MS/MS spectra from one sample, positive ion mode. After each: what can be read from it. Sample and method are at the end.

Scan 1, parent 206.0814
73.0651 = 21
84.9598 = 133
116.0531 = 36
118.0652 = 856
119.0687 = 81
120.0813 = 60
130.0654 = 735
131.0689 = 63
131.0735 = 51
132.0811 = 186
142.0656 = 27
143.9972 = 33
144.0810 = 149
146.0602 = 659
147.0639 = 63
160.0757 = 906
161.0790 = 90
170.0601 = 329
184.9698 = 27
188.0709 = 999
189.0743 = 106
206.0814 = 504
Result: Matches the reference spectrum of Indolelactic acid. Formula C11H11NO3, ion [M+H]+, structure O=C(O)C(O)Cc1c[nH]c2ccccc12. Compound class: Indoles and derivatives. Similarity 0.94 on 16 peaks. Retention time: 2.8 min.
Peak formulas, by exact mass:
  m/z 206.0814 precursor
  m/z 188.0709 C11H10NO2+ loss of H2O
  m/z 170.0601 C11H8NO+ loss of 2 H2O
  m/z 160.0757 C10H10NO+ loss of CH2O2
  m/z 146.0602 C9H8NO+ loss of C2H4O2
  m/z 144.0810 C10H10N+ loss of CH2O3
  m/z 142.0656 C10H8N+ loss of CH2O2 + H2O
  m/z 132.0811 C9H10N+ (piece *Cc1c[nH]c2ccccc12)
  m/z 130.0654 C9H8N+ indolylmethyl (quinolinium)
  m/z 118.0652 C8H8N+ (piece *c1c[nH]c2ccccc12)

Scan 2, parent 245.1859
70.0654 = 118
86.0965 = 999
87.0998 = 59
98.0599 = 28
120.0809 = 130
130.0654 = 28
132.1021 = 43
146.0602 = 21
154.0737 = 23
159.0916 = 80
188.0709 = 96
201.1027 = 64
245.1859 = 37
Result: Likely formula C12H24N2O3 ([M+H]+, ion C12H25N2O3+). Class: Carboxylic acids and derivatives. Retention time: 2.8 min.
Chance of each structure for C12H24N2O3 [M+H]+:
  Isoleucylisoleucine, CCC(C)C(N)C(=O)NC(C(=O)O)C(C)CC, p=0.08
  H-Leu-Ile-OH, CCC(C)C(NC(=O)C(N)CC(C)C)C(=O)O, p=0.06
  Leucylleucine, CC(C)CC(N)C(=O)NC(CC(C)C)C(=O)O, p=0.05
  H-Ile-Leu-OH, CCC(C)C(N)C(=O)NC(CC(C)C)C(=O)O, p=0.04
  none of these, p=0.77
Peak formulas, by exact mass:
  m/z 245.1859 precursor
  m/z 132.1021 C6H14NO2+
  m/z 120.0809 C8H10N+
  m/z 86.0965 C5H12N+
  m/z 70.0654 C4H8N+

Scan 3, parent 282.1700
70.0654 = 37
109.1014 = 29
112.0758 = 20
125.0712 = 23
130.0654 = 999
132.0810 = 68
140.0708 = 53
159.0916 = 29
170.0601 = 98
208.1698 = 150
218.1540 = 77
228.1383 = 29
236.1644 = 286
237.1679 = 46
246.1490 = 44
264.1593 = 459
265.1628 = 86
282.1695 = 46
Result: Likely formula C15H23NO4 ([M+H]+, ion C15H24NO4+). Retention time: 2.9 min.
Chance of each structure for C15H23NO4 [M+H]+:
  Cycloheximide, CC1CC(C)C(=O)C(C(O)CC2CC(=O)NC(=O)C2)C1, p=0.48
  Myxofacycline C, CC(C)CCCCC(=O)c1cc(CCCC(=O)O)no1, p=0.23
  CCC1C(=O)NC(C=O)(C(O)C2C=CCCC2)C1(C)O, p=0.08
  CC=CCCCCC(O)C12NC(=O)C(C)C1(C)OC2=O, p=0.05
  none of these, p=0.16
Peak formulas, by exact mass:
  m/z 282.1695 precursor
  m/z 264.1593 C15H22NO3+ loss of H2O
  m/z 246.1490 C15H20NO2+ loss of 2 H2O
  m/z 236.1644 C14H22NO2+ loss of CH2O2
  m/z 218.1540 C14H20NO+ loss of CH2O2 + H2O
  m/z 208.1698 C13H22NO+ loss of C2H2O3
  m/z 140.0708 C7H10NO2+
  m/z 132.0810 C9H10N+
  m/z 130.0654 C9H8N+

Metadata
Sample origin: Bifidobacterium longum
Instrument: Q Exactive
Study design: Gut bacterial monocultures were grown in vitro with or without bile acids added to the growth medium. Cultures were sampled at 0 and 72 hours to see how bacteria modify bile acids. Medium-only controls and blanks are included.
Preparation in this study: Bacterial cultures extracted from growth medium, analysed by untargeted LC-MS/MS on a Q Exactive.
Strain: G000007525 | Bifidobacterium longum subsp. longum 44B
Treatment: no bile acids (control)
Material: bacterial culture
Time: 72 h
Title: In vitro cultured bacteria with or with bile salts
Tags: Bile acids, Mono-culture
